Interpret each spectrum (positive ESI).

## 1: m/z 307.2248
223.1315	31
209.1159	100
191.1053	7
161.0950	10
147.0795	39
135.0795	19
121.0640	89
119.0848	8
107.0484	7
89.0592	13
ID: Main product ions: 209.1159 C12H17O3+, 147.0795 C10H11O+, 121.0640 C8H9O+. Ion formula C19H31O3+; adduct and structure open. Confidence 1.00. RT 496 s.

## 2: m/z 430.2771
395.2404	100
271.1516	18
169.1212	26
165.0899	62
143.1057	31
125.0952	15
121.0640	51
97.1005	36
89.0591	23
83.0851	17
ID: Peaks explained: 395.2404 C22H35O6+, 165.0899 C10H13O2+, 121.0640 C8H9O+. C22H40NO7+; most likely C22H36O7 as [M+NH4]+. No structure assigned. Confidence 0.98. RT 477 s.

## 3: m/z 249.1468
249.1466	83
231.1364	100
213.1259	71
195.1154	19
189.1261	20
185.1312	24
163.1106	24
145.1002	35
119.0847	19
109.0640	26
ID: Assigned ions: 231.1364 C15H19O2+, 213.1259 C15H17O+. Ion formula C15H21O3+; adduct and structure open. Confidence 1.00. RT 476 s.

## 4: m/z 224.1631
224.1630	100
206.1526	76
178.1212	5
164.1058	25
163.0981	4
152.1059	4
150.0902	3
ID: Peaks explained: 206.1526 C13H20NO+, 164.1058 C10H14NO+. C13H22NO2+; most likely C13H21NO2 as [M+H]+. No structure assigned. Confidence 0.86. RT 471 s.

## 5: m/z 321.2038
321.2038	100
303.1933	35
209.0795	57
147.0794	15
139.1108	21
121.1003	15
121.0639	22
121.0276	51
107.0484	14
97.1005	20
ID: Fragments: 303.1933 C19H27O3+, 209.0795 C11H13O4+, 121.0639 C8H9O+, 121.0276 C7H5O2+. Ion formula C19H29O4+; adduct and structure open. Confidence 0.99. RT 487 s.

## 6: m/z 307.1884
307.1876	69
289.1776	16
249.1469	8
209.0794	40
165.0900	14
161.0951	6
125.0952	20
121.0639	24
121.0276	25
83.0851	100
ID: Fragments: 209.0794 C11H13O4+, 121.0276 C7H5O2+, 83.0851 C6H11+. Ion formula C18H27O4+; adduct and structure open. Confidence 0.99. RT 469 s.

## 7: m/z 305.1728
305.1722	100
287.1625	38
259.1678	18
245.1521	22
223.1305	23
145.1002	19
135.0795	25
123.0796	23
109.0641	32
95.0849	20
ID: Fragment formulas: 287.1625 C18H23O3+, 109.0641 C7H9O+. Ion formula C18H25O4+; adduct and structure open. Confidence 1.00. RT 470 s.

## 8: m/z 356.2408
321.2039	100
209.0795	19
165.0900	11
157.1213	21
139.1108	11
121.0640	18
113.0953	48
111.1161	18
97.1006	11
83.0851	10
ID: Ion formula C19H34NO5+; adduct and structure open. Class: Organooxygen compounds. Confidence 0.98. RT 494 s.

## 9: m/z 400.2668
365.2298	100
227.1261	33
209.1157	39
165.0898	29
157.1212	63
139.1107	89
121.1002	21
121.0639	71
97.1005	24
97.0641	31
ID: Fragment formulas: 365.2298 C21H33O5+, 139.1107 C9H15O+, 121.0639 C8H9O+. Ion formula C21H38NO6+; adduct and structure open. Confidence 0.99. RT 492 s.

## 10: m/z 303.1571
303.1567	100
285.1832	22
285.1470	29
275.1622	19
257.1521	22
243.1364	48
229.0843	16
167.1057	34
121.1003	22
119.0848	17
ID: Peaks explained: 285.1470 C18H21O3+, 275.1622 C17H23O3+, 257.1521 C17H21O2+, 243.1364 C16H19O2+, 167.1057 C10H15O2+, 121.1003 C9H13+. Ion formula C18H23O4+; adduct and structure open. Confidence 0.99. RT 474 s.

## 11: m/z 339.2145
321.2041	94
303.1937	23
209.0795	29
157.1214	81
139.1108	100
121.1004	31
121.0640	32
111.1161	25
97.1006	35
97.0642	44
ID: Ion formula C19H31O5+; adduct and structure open. Confidence 1.00. RT 488 s.

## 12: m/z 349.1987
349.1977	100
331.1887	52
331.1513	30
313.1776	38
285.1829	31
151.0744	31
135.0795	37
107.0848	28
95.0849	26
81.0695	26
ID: Peaks explained: 331.1887 C20H27O4+, 313.1776 C20H25O3+, 151.0744 C9H11O2+, 135.0795 C9H11O+. C20H29O5+; most likely C20H28O5 as [M+H]+. No structure assigned. Confidence 0.87. RT 475 s.

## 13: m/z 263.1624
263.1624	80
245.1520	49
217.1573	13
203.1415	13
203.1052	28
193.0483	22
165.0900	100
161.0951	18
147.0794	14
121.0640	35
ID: Assigned ions: 245.1520 C16H21O2+, 203.1052 C13H15O2+, 165.0900 C10H13O2+, 161.0951 C11H13O+, 147.0794 C10H11O+, 121.0640 C8H9O+. Ion formula C16H23O3+; adduct and structure open. Confidence 1.00. RT 476 s.

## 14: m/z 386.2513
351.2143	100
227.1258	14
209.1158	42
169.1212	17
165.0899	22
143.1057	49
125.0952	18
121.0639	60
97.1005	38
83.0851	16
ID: Fragments: 351.2143 C20H31O5+, 209.1158 C12H17O3+, 143.1057 C8H15O2+, 121.0639 C8H9O+. C20H36NO6+; most likely C20H32O6 as [M+NH4]+. No structure assigned. Confidence 0.98. RT 472 s.

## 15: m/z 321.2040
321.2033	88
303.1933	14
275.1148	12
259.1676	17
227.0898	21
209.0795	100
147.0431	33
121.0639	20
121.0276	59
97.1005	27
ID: Main product ions: 259.1676 C17H23O2+, 209.0795 C11H13O4+, 147.0431 C9H7O2+, 121.0639 C8H9O+, 121.0276 C7H5O2+, 97.1005 C7H13+. Ion formula C19H29O4+; adduct and structure open. Confidence 0.99. RT 496 s.

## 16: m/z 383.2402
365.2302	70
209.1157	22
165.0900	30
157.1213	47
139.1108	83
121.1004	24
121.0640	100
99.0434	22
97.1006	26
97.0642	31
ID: Ion formula C21H35O6+; adduct and structure open. Confidence 0.98. RT 494 s.

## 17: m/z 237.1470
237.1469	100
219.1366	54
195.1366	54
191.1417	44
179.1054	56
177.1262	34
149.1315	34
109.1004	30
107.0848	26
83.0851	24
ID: Fragments: 219.1366 C14H19O2+, 195.1366 C12H19O2+, 179.1054 C11H15O2+. C14H21O3+; most likely C14H20O3 as [M+H]+. No structure assigned. Confidence 0.78. RT 478 s.

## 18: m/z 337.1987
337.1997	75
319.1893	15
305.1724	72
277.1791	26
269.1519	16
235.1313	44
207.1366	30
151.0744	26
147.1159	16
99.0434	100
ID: Fragments: 305.1724 C18H25O4+, 235.1313 C14H19O3+, 99.0434 C5H7O2+. Ion formula C19H29O5+; adduct and structure open. Confidence 0.96. RT 474 s.

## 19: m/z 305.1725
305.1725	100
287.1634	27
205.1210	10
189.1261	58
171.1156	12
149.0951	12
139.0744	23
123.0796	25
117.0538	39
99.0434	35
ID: Ion formula C18H25O4+; adduct and structure open. Confidence 1.00. RT 482 s.

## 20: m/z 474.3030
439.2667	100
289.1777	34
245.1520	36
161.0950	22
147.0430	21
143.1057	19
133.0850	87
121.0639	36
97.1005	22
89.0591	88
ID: Assigned ions: 439.2667 C24H39O7+, 89.0591 C4H9O2+. C24H44NO8+; most likely C24H40O8 as [M+NH4]+. No structure assigned. Confidence 0.92. RT 473 s.

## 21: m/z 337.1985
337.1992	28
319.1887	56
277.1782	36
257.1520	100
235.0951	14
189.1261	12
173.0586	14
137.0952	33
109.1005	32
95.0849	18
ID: Fragment formulas: 319.1887 C19H27O4+, 257.1520 C17H21O2+. Ion formula C19H29O5+; adduct and structure open. Confidence 0.92. RT 491 s.

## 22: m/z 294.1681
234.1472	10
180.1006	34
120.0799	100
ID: Fragments: 234.1472 C14H20NO2+, 180.1006 C10H14NO2+, 120.0799 C8H10N+. Ion formula C16H24NO4+; adduct and structure open. Class: Carboxylic acids and derivatives. Confidence 1.00. RT 483 s.

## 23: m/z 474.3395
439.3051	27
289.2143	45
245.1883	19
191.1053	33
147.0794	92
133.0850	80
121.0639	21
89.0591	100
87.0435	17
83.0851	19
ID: Fragments: 245.1883 C17H25O+, 191.1053 C12H15O2+, 147.0794 C10H11O+, 121.0639 C8H9O+, 87.0435 C4H7O2+, 83.0851 C6H11+. C25H48NO7+; most likely C25H44O7 as [M+NH4]+. No structure assigned. Class: Benzene and substituted derivatives. Confidence 0.99. RT 495 s.

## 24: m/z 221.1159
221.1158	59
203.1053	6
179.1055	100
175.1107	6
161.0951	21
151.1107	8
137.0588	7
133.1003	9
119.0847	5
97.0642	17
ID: Ion formula C13H17O3+; adduct and structure open. Confidence 1.00. RT 471 s.

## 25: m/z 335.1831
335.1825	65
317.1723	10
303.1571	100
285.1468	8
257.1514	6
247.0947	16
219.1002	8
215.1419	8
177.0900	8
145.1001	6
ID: Main product ions: 317.1723 C19H25O4+, 303.1571 C18H23O4+, 247.0947 C14H15O4+. Ion formula C19H27O5+; adduct and structure open. Confidence 1.00. RT 482 s.

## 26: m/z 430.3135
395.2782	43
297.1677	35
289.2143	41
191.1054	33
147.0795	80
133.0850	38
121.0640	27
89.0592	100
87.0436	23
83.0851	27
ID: Assigned ions: 191.1054 C12H15O2+, 147.0795 C10H11O+, 83.0851 C6H11+. C23H44NO6+; most likely C23H40O6 as [M+NH4]+. No structure assigned. Confidence 0.99. RT 493 s.

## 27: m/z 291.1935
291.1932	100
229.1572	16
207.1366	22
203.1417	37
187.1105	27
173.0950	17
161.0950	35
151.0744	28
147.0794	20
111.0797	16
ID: Fragments: 203.1417 C14H19O+, 161.0950 C11H13O+, 151.0744 C9H11O2+. Ion formula C18H27O3+; adduct and structure open. Confidence 1.00. RT 487 s.

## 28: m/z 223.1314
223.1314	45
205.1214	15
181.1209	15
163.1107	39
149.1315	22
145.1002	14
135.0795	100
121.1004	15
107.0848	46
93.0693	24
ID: Peaks explained: 163.1107 C11H15O+, 149.1315 C11H17+, 135.0795 C9H11O+, 121.1004 C9H13+, 107.0848 C8H11+, 93.0693 C7H9+. Level 3: related to the [M+H]+ ion of Eremofortin B, CC(C)=C1CC2(C)C(=CC1=O)C1OC1C(O)C2C, with -C2H2 (-26.0157 Da). Likely C13H18O3, observed as [M+H]+. The scaffold is a hypothesis. RT 477 s.

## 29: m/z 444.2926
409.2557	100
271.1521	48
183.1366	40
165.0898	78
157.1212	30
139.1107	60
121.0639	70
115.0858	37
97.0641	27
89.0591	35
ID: Main product ions: 409.2557 C23H37O6+, 165.0898 C10H13O2+, 139.1107 C9H15O+, 121.0639 C8H9O+. Ion formula C23H42NO7+; adduct and structure open. Confidence 0.99. RT 496 s.

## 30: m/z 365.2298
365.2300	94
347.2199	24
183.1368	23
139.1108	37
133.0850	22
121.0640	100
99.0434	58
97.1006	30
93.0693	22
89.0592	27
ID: Fragments: 121.0640 C8H9O+, 99.0434 C5H7O2+. Ion formula C21H33O5+; adduct and structure open. Confidence 0.99. RT 493 s.

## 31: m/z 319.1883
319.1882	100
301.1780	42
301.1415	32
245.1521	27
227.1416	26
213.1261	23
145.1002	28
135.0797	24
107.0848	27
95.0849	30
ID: Main product ions: 301.1780 C19H25O3+, 145.1002 C11H13+, 95.0849 C7H11+. Ion formula C19H27O4+; adduct and structure open. Confidence 1.00. RT 480 s.

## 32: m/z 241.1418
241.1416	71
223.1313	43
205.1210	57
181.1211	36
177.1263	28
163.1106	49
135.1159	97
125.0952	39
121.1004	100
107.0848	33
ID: Assigned ions: 223.1313 C13H19O3+, 205.1210 C13H17O2+, 163.1106 C11H15O+, 135.1159 C10H15+, 125.0952 C8H13O+, 121.1004 C9H13+. C13H21O4+; most likely C13H20O4 as [M+H]+. No structure assigned. Confidence 0.96. RT 483 s.

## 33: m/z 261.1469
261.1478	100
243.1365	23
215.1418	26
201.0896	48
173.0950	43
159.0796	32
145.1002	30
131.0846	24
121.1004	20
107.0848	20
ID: Assigned ions: 201.0896 C13H13O2+, 173.0950 C12H13O+, 159.0796 C11H11O+, 145.1002 C11H13+. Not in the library, but it fragments like parthenolide (C=C1C(=O)OC2C1CCC(C)=CCCC1(C)OC21) offset by +12.0000 = +C. Formula C16H20O3, [M+H]+. The formula is firmer than the structure. RT 469 s.

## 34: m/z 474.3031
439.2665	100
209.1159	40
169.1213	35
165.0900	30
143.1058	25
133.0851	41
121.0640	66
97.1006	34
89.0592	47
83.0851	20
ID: Main product ions: 439.2665 C24H39O7+, 121.0640 C8H9O+, 89.0592 C4H9O2+. C24H44NO8+; most likely C24H40O8 as [M+NH4]+. No structure assigned. Confidence 0.97. RT 481 s.

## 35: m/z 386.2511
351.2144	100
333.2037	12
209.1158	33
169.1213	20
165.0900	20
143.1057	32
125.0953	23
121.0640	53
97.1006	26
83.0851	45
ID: Fragments: 351.2144 C20H31O5+, 209.1158 C12H17O3+, 143.1057 C8H15O2+, 121.0640 C8H9O+, 97.1006 C7H13+, 83.0851 C6H11+. C20H36NO6+; most likely C20H32O6 as [M+NH4]+. No structure assigned. Confidence 0.97. RT 478 s.

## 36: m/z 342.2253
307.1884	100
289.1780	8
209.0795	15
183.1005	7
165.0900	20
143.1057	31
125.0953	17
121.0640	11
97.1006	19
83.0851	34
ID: C18H32NO5+; most likely C18H28O5 as [M+NH4]+. No structure assigned. Confidence 0.97. RT 471 s.

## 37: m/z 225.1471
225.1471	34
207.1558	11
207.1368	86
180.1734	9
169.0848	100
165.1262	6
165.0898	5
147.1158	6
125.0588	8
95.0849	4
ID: Assigned ions: 207.1368 C13H19O2+, 169.0848 C9H13O3+. C13H21O3+; most likely C13H20O3 as [M+H]+. No structure assigned. Confidence 0.98. RT 473 s.

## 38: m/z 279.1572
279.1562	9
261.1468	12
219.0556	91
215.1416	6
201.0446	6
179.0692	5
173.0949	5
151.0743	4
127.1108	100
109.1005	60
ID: C16H23O4+; most likely C16H22O4 as [M+H]+. No structure assigned. Confidence 0.93. RT 486 s.

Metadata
Source given for the study: environmental samples
Acquired on: Q Exactive
Preparation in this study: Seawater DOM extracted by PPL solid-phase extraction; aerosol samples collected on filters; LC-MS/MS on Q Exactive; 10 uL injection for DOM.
Material: seawater dissolved organic matter
Extract: PPL solid-phase extraction
Bloom: 3
Setting: BEAST 2018 mesocosm experiment
Data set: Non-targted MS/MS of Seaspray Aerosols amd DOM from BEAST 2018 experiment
